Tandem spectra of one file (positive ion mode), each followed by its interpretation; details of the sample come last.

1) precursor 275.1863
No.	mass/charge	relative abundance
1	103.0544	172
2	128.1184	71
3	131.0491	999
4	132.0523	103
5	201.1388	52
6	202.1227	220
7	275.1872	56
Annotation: Likely formula C15H22N4O ([M+H]+, ion C15H23N4O+). Estimated probability 0.94. Observed at 3.3 min.
Ranked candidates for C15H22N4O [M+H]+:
  CNC(=N)NCCCCNC(=O)C=Cc1ccccc1 (in silico): 0.22
  something else: 0.78
Fragment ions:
  m/z 275.1872 C15H23N4O+ precursor
  m/z 202.1227 C13H16NO+ loss of C2H7N3
  m/z 201.1388 C13H17N2+ loss of C2H6N2O
  m/z 131.0491 C9H7O+ loss of C6H16N4
  m/z 128.1184 C6H14N3+ loss of C9H9NO
  m/z 103.0544 C8H7+ loss of C7H16N4O

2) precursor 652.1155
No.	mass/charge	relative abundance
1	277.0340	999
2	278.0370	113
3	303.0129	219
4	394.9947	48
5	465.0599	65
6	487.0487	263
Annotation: Formula C27H22O18, ion [M+NH4]+. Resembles Corilagin (O=C(OC1OC2COC(=O)c3cc(O)c(O)c(O)c3-c3c(cc(O)c(O)c3O)C(=O)OC(C2O)C1O)c1cc(O)c(O)c(O)c1) but not peak for peak; possibly an isomer. Observed at 2.6 min.
Fragment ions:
  m/z 277.0340 C13H9O7+

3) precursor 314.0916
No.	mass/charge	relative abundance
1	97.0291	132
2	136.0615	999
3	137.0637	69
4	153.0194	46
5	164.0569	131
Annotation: Level 2: 5'-Deoxy-5'-(methylsulfinyl)adenosine | C11H15N5O4S | [M+H]+ | c12ncnc(N)c1ncn2C1OC(CS(C)=O)C(O)C1O. Observed at 0.4 min.
Fragment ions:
  m/z 164.0569 C6H6N5O+ loss of C5H10O3S
  m/z 97.0291 C5H5O2+

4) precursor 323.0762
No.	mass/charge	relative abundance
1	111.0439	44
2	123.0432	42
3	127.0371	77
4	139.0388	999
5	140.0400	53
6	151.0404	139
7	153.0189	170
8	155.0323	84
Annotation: Likely formula C15H14O8 ([M+H]+, ion C15H15O8+). Estimated probability 0.99. Observed at 1.0 min.
Ranked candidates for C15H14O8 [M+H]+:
  Leucodelphinidin, Oc1cc(O)c2c(c1)OC(c1cc(O)c(O)c(O)c1)C(O)C2O: 0.36
  Oc1cc(O)c(C2Oc3cc(O)cc(O)c3C(O)C2O)c(O)c1: 0.08
  O=C(c1cc(O)c(O)c(O)c1)C(O)Cc1c(O)cc(O)cc1O: 0.06
  something else: 0.50
Fragment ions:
  m/z 153.0189 C7H5O4+ loss of C8H10O4
  m/z 139.0388 C7H7O3+ loss of C8H8O5
  m/z 111.0439 C6H7O2+

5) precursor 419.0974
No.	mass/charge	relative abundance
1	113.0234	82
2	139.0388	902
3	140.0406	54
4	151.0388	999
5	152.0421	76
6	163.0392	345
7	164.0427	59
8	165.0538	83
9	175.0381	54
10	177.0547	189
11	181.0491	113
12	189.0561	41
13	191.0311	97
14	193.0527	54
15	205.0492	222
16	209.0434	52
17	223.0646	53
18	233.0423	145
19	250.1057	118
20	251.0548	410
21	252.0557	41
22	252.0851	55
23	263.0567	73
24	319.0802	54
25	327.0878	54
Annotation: Ion formula C20H19O10+; adduct and structure open. Estimated probability 0.93. Observed at 3.0 min.
Fragment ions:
  m/z 327.0878 C18H15O6+ loss of C2H4O4
  m/z 319.0802 C16H15O7+ loss of C4H4O3
  m/z 251.0548 C12H11O6+ loss of C8H8O4
  m/z 205.0492 C11H9O4+
  m/z 181.0491 C9H9O4+
  m/z 177.0547 C10H9O3+
  m/z 163.0392 C9H7O3+
  m/z 151.0388 C8H7O3+
  m/z 139.0388 C7H7O3+
  m/z 113.0234 C5H5O3+

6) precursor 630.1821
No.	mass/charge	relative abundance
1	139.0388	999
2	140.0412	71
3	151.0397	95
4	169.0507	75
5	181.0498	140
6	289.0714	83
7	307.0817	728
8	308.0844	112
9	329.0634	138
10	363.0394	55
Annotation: Ion formula C30H32NO14+; adduct and structure open. Estimated probability 0.94. Observed at 1.5 min.
Fragment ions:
  m/z 307.0817 C15H15O7+
  m/z 289.0714 C15H13O6+
  m/z 181.0498 C9H9O4+
  m/z 151.0397 C8H7O3+
  m/z 139.0388 C7H7O3+

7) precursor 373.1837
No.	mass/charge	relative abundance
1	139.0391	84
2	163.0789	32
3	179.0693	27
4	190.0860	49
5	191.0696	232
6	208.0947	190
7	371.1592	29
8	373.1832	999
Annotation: Ion formula C16H30NaO8+; adduct and structure open. Another ion of the same compound would help confirm this. Estimated probability 0.91. Observed at 3.0 min.
Fragment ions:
  m/z 373.1832 C16H30NaO8+ precursor
  m/z 191.0696 C11H11O3+ loss of C5H19NaO5
  m/z 139.0391 C7H7O3+

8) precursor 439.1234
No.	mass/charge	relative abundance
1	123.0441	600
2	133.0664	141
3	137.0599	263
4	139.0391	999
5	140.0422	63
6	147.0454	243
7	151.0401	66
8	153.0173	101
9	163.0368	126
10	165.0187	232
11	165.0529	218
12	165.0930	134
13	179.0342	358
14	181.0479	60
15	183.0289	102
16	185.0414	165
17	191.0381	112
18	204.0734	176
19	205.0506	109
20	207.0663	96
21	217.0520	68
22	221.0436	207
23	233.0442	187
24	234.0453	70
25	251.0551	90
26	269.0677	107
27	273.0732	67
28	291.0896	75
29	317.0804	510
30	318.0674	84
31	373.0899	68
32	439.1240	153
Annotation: Likely formula C20H22O11 ([M+H]+, ion C20H23O11+). Estimated probability 0.93. Observed at 3.0 min.
Ranked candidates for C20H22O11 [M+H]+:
  Oc1ccc(C2Oc3cc(OC4OC(O)C(O)C(O)C4O)cc(O)c3CC2O)cc1O (in silico): 0.11
  Loquatoside, Oc1cc(O)c2c(c1)OC(c1ccc(O)c(O)c1)C(OC1OCC(O)C(O)C1O)C2O: 0.06
  something else: 0.83
Fragment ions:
  m/z 439.1240 C20H23O11+ precursor
  m/z 251.0551 C12H11O6+ loss of C8H12O5
  m/z 233.0442 C12H9O5+
  m/z 221.0436 C11H9O5+
  m/z 207.0663 C11H11O4+
  m/z 205.0506 C11H9O4+
  m/z 183.0289 C8H7O5+
  m/z 179.0342 C9H7O4+
  m/z 165.0187 C8H5O4+
  m/z 139.0391 C7H7O3+
  m/z 137.0599 C8H9O2+
  m/z 123.0441 C7H7O2+

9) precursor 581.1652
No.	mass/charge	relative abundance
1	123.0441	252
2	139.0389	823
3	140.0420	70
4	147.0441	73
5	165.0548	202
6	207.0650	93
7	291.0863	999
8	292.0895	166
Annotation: Ion formula C30H29O12+; adduct and structure open. Estimated probability 1.00. Observed at 3.1 min.
Fragment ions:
  m/z 291.0863 C15H15O6+
  m/z 207.0650 C11H11O4+
  m/z 165.0548 C9H9O3+
  m/z 147.0441 C9H7O2+
  m/z 139.0389 C7H7O3+
  m/z 123.0441 C7H7O2+

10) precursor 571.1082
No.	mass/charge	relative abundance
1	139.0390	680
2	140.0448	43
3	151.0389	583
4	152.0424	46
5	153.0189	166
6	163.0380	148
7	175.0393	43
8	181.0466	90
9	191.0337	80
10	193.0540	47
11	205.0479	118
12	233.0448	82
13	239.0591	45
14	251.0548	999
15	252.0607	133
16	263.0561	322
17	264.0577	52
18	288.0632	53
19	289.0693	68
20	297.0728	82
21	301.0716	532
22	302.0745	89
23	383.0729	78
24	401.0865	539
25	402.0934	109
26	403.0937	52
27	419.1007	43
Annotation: Likely formula C27H22O14 ([M+H]+, ion C27H23O14+). Estimated probability 0.97. Observed at 3.5 min.
Fragment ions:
  m/z 402.0934 C20H18O9+•
  m/z 401.0865 C20H17O9+ loss of C7H6O5
  m/z 301.0716 C16H13O6+
  m/z 263.0561 C13H11O6+
  m/z 251.0548 C12H11O6+
  m/z 233.0448 C12H9O5+
  m/z 191.0337 C10H7O4+
  m/z 175.0393 C10H7O3+
  m/z 153.0189 C7H5O4+
  m/z 151.0389 C8H7O3+
  m/z 139.0390 C7H7O3+

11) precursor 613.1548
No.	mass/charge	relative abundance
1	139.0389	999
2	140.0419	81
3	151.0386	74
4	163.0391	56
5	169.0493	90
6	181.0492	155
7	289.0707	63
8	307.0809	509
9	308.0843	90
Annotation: Ion formula C30H29O14+; adduct and structure open. Estimated probability 1.00. Observed at 1.4 min.
Fragment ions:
  m/z 307.0809 C15H15O7+
  m/z 289.0707 C15H13O6+
  m/z 181.0492 C9H9O4+
  m/z 169.0493 C8H9O4+
  m/z 163.0391 C9H7O3+
  m/z 151.0386 C8H7O3+
  m/z 139.0389 C7H7O3+

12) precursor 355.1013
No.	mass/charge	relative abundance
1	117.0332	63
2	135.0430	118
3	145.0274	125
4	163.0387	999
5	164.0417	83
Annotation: Best ion formula, uncertain: C16H19O9+. Another ion of the same compound would help confirm this. Estimated probability 0.80. Observed at 2.3 min.
Fragment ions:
  m/z 163.0387 C9H7O3+ loss of C7H12O6
  m/z 117.0332 C8H5O+

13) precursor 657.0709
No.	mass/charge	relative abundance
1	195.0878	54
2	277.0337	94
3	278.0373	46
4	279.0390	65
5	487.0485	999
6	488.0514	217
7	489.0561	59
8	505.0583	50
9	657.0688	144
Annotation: Likely formula C27H22O18 ([M+Na]+, ion C27H22NaO18+). Estimated probability 1.00. Observed at 2.5 min.
Ranked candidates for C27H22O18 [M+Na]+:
  Corilagin, O=C(OC1OC2COC(=O)c3cc(O)c(O)c(O)c3-c3c(cc(O)c(O)c3O)C(=O)OC(C2O)C1O)c1cc(O)c(O)c(O)c1: 0.11
  O=C(OC(C(=O)CO)C1OC(=O)c2cc(O)c(O)c(O)c2-c2c(cc(O)c(O)c2O)C(=O)OCC1O)c1cc(O)c(O)c(O)c1: 0.08
  sanguiin h4, O=C(OC1OC(CO)C(O)C2OC(=O)c3cc(O)c(O)c(O)c3-c3c(cc(O)c(O)c3O)C(=O)OC12)c1cc(O)c(O)c(O)c1: 0.06
  Strictinin, O=C(OC1OC2COC(=O)c3cc(O)c(O)c(O)c3-c3c(cc(O)c(O)c3O)C(=O)OC2C(O)C1O)c1cc(O)c(O)c(O)c1: 0.04
  Phyllanemblinin B, O=C(OC1OC(CO)C2OC(=O)c3cc(O)c(O)c(O)c3-c3c(cc(O)c(O)c3O)C(=O)OC1C2O)c1cc(O)c(O)c(O)c1: 0.04
  something else: 0.67
Fragment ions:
  m/z 657.0688 C27H22NaO18+ precursor
  m/z 505.0583 C20H18NaO14+ loss of C7H4O4
  m/z 487.0485 C20H16NaO13+ loss of C7H6O5
  m/z 277.0337 C13H9O7+

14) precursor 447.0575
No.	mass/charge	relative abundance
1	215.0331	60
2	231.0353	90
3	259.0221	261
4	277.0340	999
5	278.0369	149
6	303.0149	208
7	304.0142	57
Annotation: Ion formula C20H15O12+; adduct and structure open. Class: Tannins. Estimated probability 0.91. Observed at 2.5 min.
Fragment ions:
  m/z 277.0340 C13H9O7+ loss of C7H6O5
  m/z 215.0331 C12H7O4+

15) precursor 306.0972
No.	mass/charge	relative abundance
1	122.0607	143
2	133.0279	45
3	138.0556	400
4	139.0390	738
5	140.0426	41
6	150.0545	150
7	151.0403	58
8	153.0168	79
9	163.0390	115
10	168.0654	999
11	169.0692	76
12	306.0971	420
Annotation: Likely formula C15H15NO6 ([M+H]+, ion C15H16NO6+). Estimated probability 0.96. Observed at 0.5 min.
Ranked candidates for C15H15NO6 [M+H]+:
  Nc1c(O)cc(C2Oc3cc(O)cc(O)c3CC2O)cc1O: 0.15
  Nc1cc(C2Oc3cc(O)cc(O)c3CC2O)cc(O)c1O (in silico): 0.04
  something else: 0.81
Fragment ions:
  m/z 306.0971 C15H16NO6+ precursor
  m/z 168.0654 C8H10NO3+ loss of C7H6O3
  m/z 163.0390 C9H7O3+ loss of C6H9NO3
  m/z 150.0545 C8H8NO2+ loss of C7H8O4
  m/z 139.0390 C7H7O3+ loss of C8H9NO3
  m/z 138.0556 C7H8NO2+ loss of C8H8O4
  m/z 133.0279 C8H5O2+ loss of C7H11NO4
  m/z 122.0607 C7H8NO+ loss of C8H8O5

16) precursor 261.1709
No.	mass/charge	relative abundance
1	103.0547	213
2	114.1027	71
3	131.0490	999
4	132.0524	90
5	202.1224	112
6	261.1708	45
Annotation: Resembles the [M+H]+ spectrum of Coumaroyl agmatine (NC(N)=NCCCCNC(=O)C=Cc1ccc(O)cc1, m/z 277.1659); the precursor differs by -O. So [M+H]+ of C14H20N4O. Most simply one oxygen fewer (a deoxy form), position undetermined. Observed at 3.0 min.
Fragment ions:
  m/z 261.1708 C14H21N4O+ precursor
  m/z 202.1224 C13H16NO+ loss of CH5N3
  m/z 131.0490 C9H7O+ loss of C5H14N4
  m/z 114.1027 C5H12N3+ loss of C9H9NO
  m/z 103.0547 C8H7+ loss of C6H14N4O

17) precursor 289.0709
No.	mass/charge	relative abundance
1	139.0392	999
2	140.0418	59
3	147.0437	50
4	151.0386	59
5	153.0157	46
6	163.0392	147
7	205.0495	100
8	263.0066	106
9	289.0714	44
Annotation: Ion formula C15H13O6+; adduct and structure open. Estimated probability 1.00. Observed at 3.2 min.
Ranked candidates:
  Epigallocatechin, Oc1cc(O)c2c(c1)OC(c1cc(O)c(O)c(O)c1)C(O)C2 as [M+H-H2O]+: 0.30
  O=C1C=CC(C2Oc3cc(O)cc(O)c3CC2O)=CC1=O as [M+H]+: 0.05
  something else: 0.65
Fragment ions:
  m/z 289.0714 C15H13O6+ precursor
  m/z 205.0495 C11H9O4+ loss of C4H4O2
  m/z 163.0392 C9H7O3+ loss of C6H6O3
  m/z 151.0386 C8H7O3+ loss of C7H6O3
  m/z 147.0437 C9H7O2+ loss of C6H6O4
  m/z 139.0392 C7H7O3+ loss of C8H6O3

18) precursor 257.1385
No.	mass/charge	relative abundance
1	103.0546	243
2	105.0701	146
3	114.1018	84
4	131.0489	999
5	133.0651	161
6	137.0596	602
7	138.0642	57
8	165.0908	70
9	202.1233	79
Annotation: Likely formula C13H20O5 ([M+H]+, ion C13H21O5+). Estimated probability 0.97. Observed at 3.0 min.
Ranked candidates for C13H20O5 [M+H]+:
  2-[4-(3-Hydroxypropyl)-2-methoxyphenoxy]-1,3-propanediol, COc1cc(CCCO)ccc1OC(CO)CO: 0.38
  COc1cc(CCC(O)CC(O)CO)ccc1O (in silico): 0.07
  6-(3-hydroxy-4-methoxyphenyl)hexane-1,2,4-triol, COc1ccc(CCC(O)CC(O)CO)cc1O: 0.03
  something else: 0.52
Fragment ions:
  m/z 165.0908 C10H13O2+ loss of C3H8O3
  m/z 137.0596 C8H9O2+ loss of C5H12O3
  m/z 133.0651 C9H9O+ loss of C4H12O4
  m/z 131.0489 C9H7O+ loss of C4H14O4
  m/z 105.0701 C8H9+ loss of C5H12O5
  m/z 103.0546 C8H7+ loss of C5H14O5

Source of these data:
Source given for the study: food metagenome
Acquired on: maXis
Study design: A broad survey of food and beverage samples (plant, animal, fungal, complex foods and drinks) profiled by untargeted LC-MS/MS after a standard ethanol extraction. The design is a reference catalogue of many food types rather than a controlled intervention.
Extract: ethanol-water (19:1)
Method: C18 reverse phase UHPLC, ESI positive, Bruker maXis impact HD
Food category: food_source_plant
Material: Tea_leaf_green
Setting: solid material, frozen
Data set: GFOP - Food - Beverage - Data set 1
Accession: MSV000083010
